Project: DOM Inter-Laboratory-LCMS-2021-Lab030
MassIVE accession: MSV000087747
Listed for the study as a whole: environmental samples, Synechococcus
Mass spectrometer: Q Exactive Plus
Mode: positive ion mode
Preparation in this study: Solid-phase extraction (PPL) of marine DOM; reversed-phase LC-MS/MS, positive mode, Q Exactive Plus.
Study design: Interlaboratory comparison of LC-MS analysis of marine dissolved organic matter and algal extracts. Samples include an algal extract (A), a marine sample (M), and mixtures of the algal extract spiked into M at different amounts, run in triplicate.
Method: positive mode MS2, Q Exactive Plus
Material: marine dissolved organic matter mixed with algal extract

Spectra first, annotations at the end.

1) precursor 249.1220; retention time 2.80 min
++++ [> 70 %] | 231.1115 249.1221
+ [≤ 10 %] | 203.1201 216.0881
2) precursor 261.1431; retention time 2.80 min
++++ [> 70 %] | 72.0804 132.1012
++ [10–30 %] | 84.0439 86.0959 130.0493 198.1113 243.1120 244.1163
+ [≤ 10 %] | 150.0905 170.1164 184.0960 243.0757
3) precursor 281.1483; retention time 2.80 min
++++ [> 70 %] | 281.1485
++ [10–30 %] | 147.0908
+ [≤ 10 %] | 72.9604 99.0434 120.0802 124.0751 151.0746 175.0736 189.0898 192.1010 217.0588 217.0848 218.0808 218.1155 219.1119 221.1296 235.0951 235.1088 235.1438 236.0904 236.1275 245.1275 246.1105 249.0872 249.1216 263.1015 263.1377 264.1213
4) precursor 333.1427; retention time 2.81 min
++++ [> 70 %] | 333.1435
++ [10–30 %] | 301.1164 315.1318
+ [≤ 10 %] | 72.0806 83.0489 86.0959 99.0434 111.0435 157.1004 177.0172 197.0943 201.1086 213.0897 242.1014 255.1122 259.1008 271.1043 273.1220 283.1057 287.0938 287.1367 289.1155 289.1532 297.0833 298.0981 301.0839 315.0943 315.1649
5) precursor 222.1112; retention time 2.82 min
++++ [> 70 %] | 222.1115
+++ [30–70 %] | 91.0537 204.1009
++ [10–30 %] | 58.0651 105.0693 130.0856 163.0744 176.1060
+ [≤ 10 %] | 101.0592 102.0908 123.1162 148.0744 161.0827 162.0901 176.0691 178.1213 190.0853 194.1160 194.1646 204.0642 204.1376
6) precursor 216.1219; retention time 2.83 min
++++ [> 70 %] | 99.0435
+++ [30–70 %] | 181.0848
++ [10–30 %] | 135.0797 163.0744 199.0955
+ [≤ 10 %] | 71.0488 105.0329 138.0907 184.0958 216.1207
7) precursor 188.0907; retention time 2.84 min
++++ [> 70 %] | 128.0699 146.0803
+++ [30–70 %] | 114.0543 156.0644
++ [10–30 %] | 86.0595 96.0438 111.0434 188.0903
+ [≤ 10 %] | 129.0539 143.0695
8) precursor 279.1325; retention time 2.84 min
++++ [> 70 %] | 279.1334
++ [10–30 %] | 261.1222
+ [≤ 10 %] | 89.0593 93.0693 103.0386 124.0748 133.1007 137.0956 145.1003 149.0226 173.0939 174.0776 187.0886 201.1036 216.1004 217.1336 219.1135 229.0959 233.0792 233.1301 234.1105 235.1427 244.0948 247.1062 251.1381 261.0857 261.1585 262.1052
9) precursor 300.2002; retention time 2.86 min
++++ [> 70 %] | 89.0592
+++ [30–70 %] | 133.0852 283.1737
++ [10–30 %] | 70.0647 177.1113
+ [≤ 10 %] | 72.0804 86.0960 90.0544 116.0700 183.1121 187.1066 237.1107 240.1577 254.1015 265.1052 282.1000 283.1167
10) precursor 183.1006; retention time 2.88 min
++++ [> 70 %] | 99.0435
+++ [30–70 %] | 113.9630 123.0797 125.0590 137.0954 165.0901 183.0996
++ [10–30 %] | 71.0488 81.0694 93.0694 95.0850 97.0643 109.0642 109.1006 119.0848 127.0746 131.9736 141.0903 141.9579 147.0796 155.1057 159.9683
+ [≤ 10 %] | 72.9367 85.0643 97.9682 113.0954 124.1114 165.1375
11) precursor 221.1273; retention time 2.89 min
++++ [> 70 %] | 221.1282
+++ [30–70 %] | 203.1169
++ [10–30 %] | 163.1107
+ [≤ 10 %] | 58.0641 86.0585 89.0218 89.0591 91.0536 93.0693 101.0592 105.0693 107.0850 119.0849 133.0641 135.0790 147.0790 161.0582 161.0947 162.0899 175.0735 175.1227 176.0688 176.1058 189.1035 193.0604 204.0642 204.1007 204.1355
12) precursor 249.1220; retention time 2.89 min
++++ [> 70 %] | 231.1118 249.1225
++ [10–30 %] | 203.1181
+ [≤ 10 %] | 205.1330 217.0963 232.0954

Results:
1 (249.1220): Composition C13H17N2O3+; not identified further.
Fragment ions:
- 231.1115 = C13H15N2O2+ loss of H2O
- 249.1221 = C13H17N2O3+ precursor
2 (261.1431): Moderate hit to gamma-Glutamylleucine, CC(C)CC(NC(=O)CCC(N)C(=O)O)C(=O)O; C11H20N2O5 as [M+H]+. The formula is firmer than the structure.
Fragment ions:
- 84.0439 = C4H6NO+ loss of C7H15NO4
- 86.0959 = C5H12N+ loss of C6H9NO5
- 130.0493 = C5H8NO3+ loss of C6H13NO2
- 132.1012 = C6H14NO2+ loss of C5H7NO3
- 170.1164 = C9H16NO2+ loss of C2H5NO3
- 198.1113 = C10H16NO3+ loss of CH5NO2
- 244.1163 = C11H18NO5+ loss of NH3
3 (281.1483): Composition C14H21N2O4+; not identified further.
Fragment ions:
- 99.0434 = C5H7O2+ loss of C9H14N2O2
- 120.0802 = C8H10N+ loss of C6H11NO4
- 124.0751 = C7H10NO+ loss of C7H11NO3
- 147.0908 = C9H11N2+ loss of C5H10O4
- 151.0746 = C9H11O2+ loss of C5H10N2O2
- 175.0736 = C11H11O2+ loss of C3H10N2O2
- 189.0898 = C12H13O2+ loss of C2H8N2O2
- 192.1010 = C11H14NO2+ loss of C3H7NO2
- 217.0848 = C13H13O3+ loss of CH8N2O
- 218.0808 = C12H12NO3+ loss of C2H9NO
- 218.1155 = C13H16NO2+ loss of CH5NO2
- 219.1119 = C12H15N2O2+ loss of C2H6O2
- 235.0951 = C13H15O4+ loss of CH6N2
- 236.0904 = C12H14NO4+ loss of C2H7N
- 236.1275 = C13H18NO3+ loss of CH3NO
- 245.1275 = C14H17N2O2+ loss of 2 H2O
- 246.1105 = C14H16NO3+ loss of H2O + NH3
- 249.1216 = C13H17N2O3+ loss of CH4O
- 263.1377 = C14H19N2O3+ loss of H2O
- 264.1213 = C14H18NO4+ loss of NH3
- 281.1485 = C14H21N2O4+ precursor
4 (333.1427): Composition C17H21N2O5+; not identified further.
Fragment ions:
- 72.0806 = C4H10N+
- 83.0489 = C5H7O+
- 86.0959 = C5H12N+
- 99.0434 = C5H7O2+
- 111.0435 = C6H7O2+
- 157.1004 = C12H13+ loss of C5H8N2O5
- 177.0172 = C9H5O4+ loss of C8H16N2O
- 197.0943 = C14H13O+ loss of C3H8N2O4
- 213.0897 = C14H13O2+ loss of C3H8N2O3
- 242.1014 = C11H16NO5+ loss of C6H5N
- 255.1122 = C15H15N2O2+ loss of C2H6O3
- 273.1220 = C15H17N2O3+ loss of C2H4O2
- 283.1057 = C16H15N2O3+ loss of CH6O2
- 287.1367 = C16H19N2O3+ loss of CH2O2
- 289.1532 = C16H21N2O3+ loss of CO2
- 301.1164 = C16H17N2O4+ loss of CH4O
- 315.1318 = C17H19N2O4+ loss of H2O
- 333.1435 = C17H21N2O5+ precursor
5 (222.1112): Composition C12H16NO3+; not identified further.
Fragment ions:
- 58.0651 = C3H8N+ loss of C9H8O3
- 91.0537 = C7H7+ loss of C5H9NO3
- 101.0592 = C5H9O2+ loss of C7H7NO
- 102.0908 = C5H12NO+ loss of C7H4O2
- 105.0693 = C8H9+ loss of C4H7NO3
- 123.1162 = C9H15+ loss of C3HNO3
- 130.0856 = C6H12NO2+ loss of C6H4O
- 148.0744 = C9H10NO+ loss of C3H6O2
- 161.0827 = C10H11NO+•
- 162.0901 = C10H12NO+ loss of C2H4O2
- 163.0744 = C10H11O2+ loss of C2H5NO
- 176.0691 = C10H10NO2+ loss of C2H6O
- 176.1060 = C11H14NO+ loss of CH2O2
- 178.1213 = C11H16NO+ loss of CO2
- 190.0853 = C11H12NO2+ loss of CH4O
- 194.1160 = C11H16NO2+ loss of CO
- 204.1009 = C12H14NO2+ loss of H2O
- 222.1115 = C12H16NO3+ precursor
6 (216.1219): Composition C10H18NO4+; not identified further.
Fragment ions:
- 71.0488 = C4H7O+ loss of C6H11NO3
- 99.0435 = C5H7O2+ loss of C5H11NO2
- 105.0329 = C7H5O+ loss of C3H13NO3
- 135.0797 = C9H11O+ loss of CH7NO3
- 163.0744 = C10H11O2+ loss of 2 H2O + NH3
- 181.0848 = C10H13O3+ loss of H2O + NH3
- 184.0958 = C9H14NO3+ loss of CH4O
- 199.0955 = C10H15O4+ loss of NH3
- 216.1207 = C10H18NO4+ precursor
7 (188.0907): Composition C8H14NO4+; not identified further. Class: Organooxygen compounds.
Fragment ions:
- 86.0595 = C4H8NO+ loss of C4H6O3
- 96.0438 = C5H6NO+ loss of C3H8O3
- 111.0434 = C6H7O2+ loss of C2H7NO2
- 114.0543 = C5H8NO2+ loss of C3H6O2
- 128.0699 = C6H10NO2+ loss of C2H4O2
- 129.0539 = C6H9O3+ loss of C2H5NO
- 143.0695 = C7H11O3+ loss of CH3NO
- 146.0803 = C6H12NO3+ loss of C2H2O
- 156.0644 = C7H10NO3+ loss of CH4O
- 188.0903 = C8H14NO4+ precursor
8 (279.1325): Best ion formula, uncertain: C14H19N2O4+. Possibly formed in the source.
Fragment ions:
- 93.0693 = C7H9+ loss of C7H10N2O4
- 103.0386 = C4H7O3+ loss of C10H12N2O
- 124.0748 = C7H10NO+ loss of C7H9NO3
- 133.1007 = C10H13+ loss of C4H6N2O4
- 137.0956 = C9H13O+ loss of C5H6N2O3
- 145.1003 = C11H13+ loss of C3H6N2O4
- 149.0226 = C8H5O3+ loss of C6H14N2O
- 216.1004 = C13H14NO2+ loss of CH5NO2
- 229.0959 = C13H13N2O2+ loss of CH6O2
- 233.0792 = C13H13O4+ loss of CH6N2
- 234.1105 = C13H16NO3+ loss of CH3NO
- 235.1427 = C13H19N2O2+ loss of CO2
- 244.0948 = C14H14NO3+ loss of H2O + NH3
- 247.1062 = C13H15N2O3+ loss of CH4O
- 251.1381 = C13H19N2O3+ loss of CO
- 261.1222 = C14H17N2O3+ loss of H2O
- 262.1052 = C14H16NO4+ loss of NH3
- 279.1334 = C14H19N2O4+ precursor
9 (300.2002): C12H26O7, seen as [M+NH4]+; assigned to Hexaethylene glycol, OCCOCCOCCOCCOCCOCCO. Class: Organooxygen compounds.
Structure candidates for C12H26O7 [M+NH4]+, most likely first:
- Hexaethylene glycol, OCCOCCOCCOCCOCCOCCO, p=0.92
- other, p=0.08
Fragment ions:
- 89.0592 = C4H9O2+ from *CCOCCO
- 133.0852 = C6H13O3+ from *CCOCCOCCO
- 283.1737 = C12H27O7+ loss of NH3
10 (183.1006): Composition C10H15O3+; not identified further. Possibly formed in the source.
Fragment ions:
- 71.0488 = C4H7O+ loss of C6H8O2
- 81.0694 = C6H9+ loss of C4H6O3
- 85.0643 = C5H9O+ loss of C5H6O2
- 93.0694 = C7H9+ loss of C3H6O3
- 95.0850 = C7H11+ loss of C3H4O3
- 97.0643 = C6H9O+ loss of C4H6O2
- 99.0435 = C5H7O2+ loss of C5H8O
- 109.0642 = C7H9O+ loss of C3H6O2
- 109.1006 = C8H13+ loss of C2H2O3
- 113.0954 = C7H13O+ loss of C3H2O2
- 119.0848 = C9H11+ loss of CH2O2 + H2O
- 123.0797 = C8H11O+ loss of C2H4O2
- 125.0590 = C7H9O2+ loss of C3H6O
- 127.0746 = C7H11O2+ loss of C3H4O
- 137.0954 = C9H13O+ loss of CH2O2
- 141.0903 = C8H13O2+ loss of C2H2O
- 147.0796 = C10H11O+ loss of 2 H2O
- 155.1057 = C9H15O2+ loss of CO
- 165.0901 = C10H13O2+ loss of H2O
- 183.0996 = C10H15O3+ precursor
11 (221.1273): Composition C12H17N2O2+; not identified further.
Fragment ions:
- 58.0641 = C3H8N+ loss of C9H9NO2
- 91.0536 = C7H7+ loss of C5H10N2O2
- 93.0693 = C7H9+ loss of C5H8N2O2
- 101.0592 = C5H9O2+ loss of C7H8N2
- 105.0693 = C8H9+ loss of C4H8N2O2
- 107.0850 = C8H11+ loss of C4H6N2O2
- 119.0849 = C9H11+ loss of C3H6N2O2
- 133.0641 = C9H9O+ loss of C3H8N2O
- 135.0790 = C9H11O+ loss of C3H6N2O
- 147.0790 = C10H11O+ loss of C2H6N2O
- 161.0582 = C10H9O2+ loss of C2H8N2
- 161.0947 = C11H13O+ loss of CH4N2O
- 162.0899 = C10H12NO+ loss of C2H5NO
- 163.1107 = C11H15O+ loss of CH2N2O
- 175.0735 = C11H11O2+ loss of CH6N2
- 175.1227 = C11H15N2+ loss of CH2O2
- 176.0688 = C10H10NO2+ loss of C2H7N
- 176.1058 = C11H14NO+ loss of CH3NO
- 203.1169 = C12H15N2O+ loss of H2O
- 204.1007 = C12H14NO2+ loss of NH3
- 221.1282 = C12H17N2O2+ precursor
12 (249.1220): Composition C13H17N2O3+; not identified further.
Fragment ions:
- 205.1330 = C12H17N2O+ loss of CO2
- 217.0963 = C12H13N2O2+ loss of CH4O
- 231.1118 = C13H15N2O2+ loss of H2O
- 232.0954 = C13H14NO3+ loss of NH3
- 249.1225 = C13H17N2O3+ precursor
